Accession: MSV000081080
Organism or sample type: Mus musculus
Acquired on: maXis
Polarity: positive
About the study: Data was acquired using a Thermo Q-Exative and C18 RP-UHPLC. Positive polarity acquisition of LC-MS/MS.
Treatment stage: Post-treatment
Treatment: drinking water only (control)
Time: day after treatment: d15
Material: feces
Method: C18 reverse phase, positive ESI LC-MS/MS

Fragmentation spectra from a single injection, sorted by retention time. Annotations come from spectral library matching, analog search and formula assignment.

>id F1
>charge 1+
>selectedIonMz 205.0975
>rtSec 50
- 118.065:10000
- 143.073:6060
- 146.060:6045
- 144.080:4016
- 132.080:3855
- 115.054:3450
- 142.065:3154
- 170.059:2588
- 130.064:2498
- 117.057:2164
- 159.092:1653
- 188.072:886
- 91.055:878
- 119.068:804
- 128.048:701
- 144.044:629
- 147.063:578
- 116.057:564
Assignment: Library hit: Tryptophan; C11H12N2O2; [M+H]+; NC(Cc1c[nH]c2ccccc12)C(=O)O. Class: Organoheterocyclic compounds > Indoles and derivatives.
Peak assignments: m/z 91.055 C7H7+ loss of C4H6N2O2; m/z 115.054 C9H7+ loss of C2H6N2O2; m/z 117.057 C8H7N+•; m/z 118.065 C8H8N+ (piece *c1c[nH]c2ccccc12); m/z 130.064 C9H8N+ indolylmethyl (quinolinium); m/z 132.080 C9H10N+ (piece *Cc1c[nH]c2ccccc12); m/z 142.065 C10H8N+ loss of CH5NO2; m/z 143.073 C10H9N+•; m/z 144.080 C10H10N+ loss of CH3NO2; m/z 146.060 C9H8NO+ loss of C2H5NO; m/z 159.092 C10H11N2+ tryptophan immonium; m/z 170.059 C11H8NO+ loss of H2O + NH3

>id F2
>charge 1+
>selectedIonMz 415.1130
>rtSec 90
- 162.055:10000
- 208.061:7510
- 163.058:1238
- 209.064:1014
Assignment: Ion formula C20H19N2O8+; adduct and structure open.
Peak assignments: m/z 162.055 C9H8NO2+; m/z 208.061 C10H10NO4+

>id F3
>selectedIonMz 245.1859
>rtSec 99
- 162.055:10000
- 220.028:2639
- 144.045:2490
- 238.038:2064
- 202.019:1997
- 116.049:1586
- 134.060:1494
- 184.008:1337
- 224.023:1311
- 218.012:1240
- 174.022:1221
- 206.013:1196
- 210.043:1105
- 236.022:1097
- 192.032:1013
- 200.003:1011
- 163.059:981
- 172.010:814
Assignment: No confident match or formula.

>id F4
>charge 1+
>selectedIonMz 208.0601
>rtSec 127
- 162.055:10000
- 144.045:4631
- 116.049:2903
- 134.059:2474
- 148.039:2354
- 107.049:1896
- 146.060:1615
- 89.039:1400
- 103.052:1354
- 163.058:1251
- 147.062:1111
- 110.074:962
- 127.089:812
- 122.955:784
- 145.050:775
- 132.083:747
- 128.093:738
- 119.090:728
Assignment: Ion formula C10H10NO4+; adduct and structure open.
Peak assignments: m/z 89.039 C7H5+ loss of C3H5NO4; m/z 107.049 C7H7O+ loss of C3H3NO3; m/z 116.049 C8H6N+ loss of C2H4O4; m/z 144.045 C9H6NO+ loss of CH2O2 + H2O; m/z 146.060 C9H8NO+ loss of CH2O3; m/z 148.039 C8H6NO2+ loss of C2H4O2; m/z 162.055 C9H8NO2+ loss of CH2O2

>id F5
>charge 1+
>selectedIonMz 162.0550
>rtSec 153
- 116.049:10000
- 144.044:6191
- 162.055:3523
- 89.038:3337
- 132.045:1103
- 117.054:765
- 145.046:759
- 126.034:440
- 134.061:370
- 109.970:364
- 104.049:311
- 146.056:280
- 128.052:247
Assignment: Ion formula C9H8NO2+; adduct and structure open. Class: Quinolines and derivatives.
Peak assignments: m/z 89.038 C7H5+ loss of C2H3NO2; m/z 116.049 C8H6N+ loss of CH2O2; m/z 132.045 C8H6NO+ loss of CH2O; m/z 144.044 C9H6NO+ loss of H2O; m/z 162.055 C9H8NO2+ (precursor)

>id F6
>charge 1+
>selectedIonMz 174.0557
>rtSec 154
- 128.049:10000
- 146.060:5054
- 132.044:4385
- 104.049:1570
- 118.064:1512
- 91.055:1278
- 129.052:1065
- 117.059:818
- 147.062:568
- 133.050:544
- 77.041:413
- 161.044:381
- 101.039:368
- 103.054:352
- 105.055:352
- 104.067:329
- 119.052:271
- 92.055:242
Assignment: Ion formula C10H8NO2+; adduct and structure open. Class: Indoles and derivatives.
Peak assignments: m/z 91.055 C7H7+ loss of C3HNO2; m/z 104.049 C7H6N+ loss of C3H2O2; m/z 128.049 C9H6N+ loss of CH2O2; m/z 132.044 C8H6NO+ loss of C2H2O; m/z 146.060 C9H8NO+ loss of CO
Structure candidates for C10H9NO3 [M+H-H2O]+, most likely first: (2-oxo-2,3-dihydro-1H-indol-3-yl)acetic acid, O=C(O)CC1C(O)=Nc2ccccc21: 0.30; not listed: 0.70

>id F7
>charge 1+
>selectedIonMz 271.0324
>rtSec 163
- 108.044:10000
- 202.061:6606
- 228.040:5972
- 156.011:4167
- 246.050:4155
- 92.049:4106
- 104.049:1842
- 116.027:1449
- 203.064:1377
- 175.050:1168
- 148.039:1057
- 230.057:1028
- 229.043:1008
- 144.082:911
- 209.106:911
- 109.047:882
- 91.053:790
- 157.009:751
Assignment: sulfamethizole, Cc1nnc(NS(=O)(=O)c2ccc(N)cc2)s1; C9H10N4O2S2, [M+H]+. No standard was run. Class: Benzene and substituted derivatives.
Peak assignments: m/z 91.053 C7H7+ loss of C2H4N4O2S2; m/z 92.049 C6H6N+ (piece *c1ccc(N)cc1); m/z 104.049 C7H6N+ loss of C2H5N3O2S2; m/z 108.044 C6H6NO+ loss of C3H5N3OS2; m/z 116.027 C3H6N3S+ loss of C6H5NO2S; m/z 148.039 C8H6NO2+ loss of CH5N3S2; m/z 156.011 C6H6NO2S+ (piece *S(=O)(=O)c1ccc(N)cc1); m/z 175.050 C9H7N2O2+ loss of H4N2S2
Structure candidates for C9H10N4O2S2 [M+H]+, most likely first: sulfamethizole, Cc1nnc(NS(=O)(=O)c2ccc(N)cc2)s1: 0.90; not listed: 0.10

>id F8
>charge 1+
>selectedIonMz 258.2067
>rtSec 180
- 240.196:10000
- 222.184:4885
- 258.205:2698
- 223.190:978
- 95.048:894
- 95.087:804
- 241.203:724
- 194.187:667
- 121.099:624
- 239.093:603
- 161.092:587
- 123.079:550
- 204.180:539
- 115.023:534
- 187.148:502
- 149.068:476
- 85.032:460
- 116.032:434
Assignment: Ion formula C14H28NO3+; adduct and structure open.
Peak assignments: m/z 95.048 C6H7O+ loss of C8H21NO2; m/z 123.079 C8H11O+ loss of C6H17NO2; m/z 187.148 C14H19+ loss of H9NO3; m/z 222.184 C14H24NO+ loss of 2 H2O; m/z 240.196 C14H26NO2+ loss of H2O; m/z 258.205 C14H28NO3+ (precursor)

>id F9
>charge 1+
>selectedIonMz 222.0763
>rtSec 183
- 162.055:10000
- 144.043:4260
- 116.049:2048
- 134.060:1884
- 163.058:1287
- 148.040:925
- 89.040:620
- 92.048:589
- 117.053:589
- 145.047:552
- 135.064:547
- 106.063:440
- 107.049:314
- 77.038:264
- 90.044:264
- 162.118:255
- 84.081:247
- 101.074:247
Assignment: Likely formula C11H11NO4 ([M+H]+, ion C11H12NO4+). Class: Indoles and derivatives.
Peak assignments: m/z 116.049 C8H6N+ loss of C3H6O4; m/z 134.060 C8H8NO+ loss of C3H4O3; m/z 144.043 C9H6NO+ loss of C2H6O3; m/z 162.055 C9H8NO2+ loss of C2H4O2
Structure candidates for C11H11NO4 [M+H]+, most likely first: 3,5-dihydroxy-3-(2-oxopropyl)-1H-indol-2-one, CC(=O)CC1(O)C(=O)Nc2ccc(O)cc21: 0.22; Methyl 5-hydroxyoxindole-3-acetate, COC(=O)CC1C(=O)Nc2ccc(O)cc21: 0.16; (7-hydroxy-2-oxo-3,4-dihydro-1H-quinolin-3-yl) acetate, CC(=O)OC1Cc2ccc(O)cc2NC1=O: 0.03; not listed: 0.59

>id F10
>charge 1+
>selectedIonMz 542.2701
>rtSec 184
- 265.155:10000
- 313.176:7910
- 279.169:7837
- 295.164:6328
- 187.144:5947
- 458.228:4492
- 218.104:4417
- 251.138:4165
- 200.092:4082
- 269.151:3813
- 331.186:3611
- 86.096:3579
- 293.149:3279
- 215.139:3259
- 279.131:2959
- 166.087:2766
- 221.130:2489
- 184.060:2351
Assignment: Likely formula C25H39N3O10 ([M+H]+, ion C25H40N3O10+). Class: Carboxylic acids and derivatives.
Peak assignments: m/z 86.096 C5H12N+; m/z 166.087 C9H12NO2+; m/z 184.060 C8H10NO4+; m/z 187.144 C9H19N2O2+; m/z 200.092 C9H14NO4+; m/z 215.139 C10H19N2O3+; m/z 218.104 C12H14N2O2+•; m/z 251.138 C13H19N2O3+; m/z 265.155 C14H21N2O3+; m/z 269.151 C16H19N3O+•; m/z 279.169 C15H23N2O3+; m/z 293.149 C15H21N2O4+; m/z 295.164 C15H23N2O4+; m/z 313.176 C15H25N2O5+; m/z 331.186 C15H27N2O6+; m/z 458.228 C24H32N3O6+ loss of CH8O4
Structure candidates for C25H39N3O10 [M+H]+, most likely first: CC(C)CC(NC(=O)C(NCC(=O)C(O)C(O)C(O)CO)C(C)O)C(=O)NC(Cc1ccccc1)C(=O)O (in silico): 0.18; CCC(C)C(NC(=O)C(NCC(=O)C(O)C(O)C(O)CO)C(C)O)C(=O)NC(Cc1ccccc1)C(=O)O (in silico): 0.03; not listed: 0.79

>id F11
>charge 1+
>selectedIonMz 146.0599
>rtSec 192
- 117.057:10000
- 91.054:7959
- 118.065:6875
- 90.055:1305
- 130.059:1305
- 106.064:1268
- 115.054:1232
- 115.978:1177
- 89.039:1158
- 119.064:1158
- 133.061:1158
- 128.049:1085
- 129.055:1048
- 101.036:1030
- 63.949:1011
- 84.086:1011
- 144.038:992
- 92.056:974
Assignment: Ion formula C9H8NO+; adduct and structure open. Class: Indoles and derivatives.
Peak assignments: m/z 89.039 C7H5+ loss of C2H3NO; m/z 91.054 C7H7+ loss of C2HNO; m/z 117.057 C8H7N+•; m/z 118.065 C8H8N+ loss of CO; m/z 128.049 C9H6N+ loss of H2O

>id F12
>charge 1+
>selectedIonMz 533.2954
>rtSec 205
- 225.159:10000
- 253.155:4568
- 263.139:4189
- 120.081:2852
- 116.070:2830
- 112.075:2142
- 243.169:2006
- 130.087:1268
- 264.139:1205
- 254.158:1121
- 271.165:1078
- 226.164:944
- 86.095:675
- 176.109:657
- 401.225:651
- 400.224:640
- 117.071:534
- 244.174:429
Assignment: Likely formula C27H40N4O7 ([M+H]+, ion C27H41N4O7+).
Peak assignments: m/z 112.075 C6H10NO+; m/z 116.070 C5H10NO2+; m/z 120.081 C8H10N+; m/z 130.087 C6H12NO2+; m/z 225.159 C12H21N2O2+; m/z 243.169 C12H23N2O3+; m/z 253.155 C13H21N2O3+; m/z 263.139 C14H19N2O3+; m/z 264.139 C18H18NO+; m/z 271.165 C13H23N2O4+; m/z 400.224 C22H30N3O4+ loss of C5H11NO3
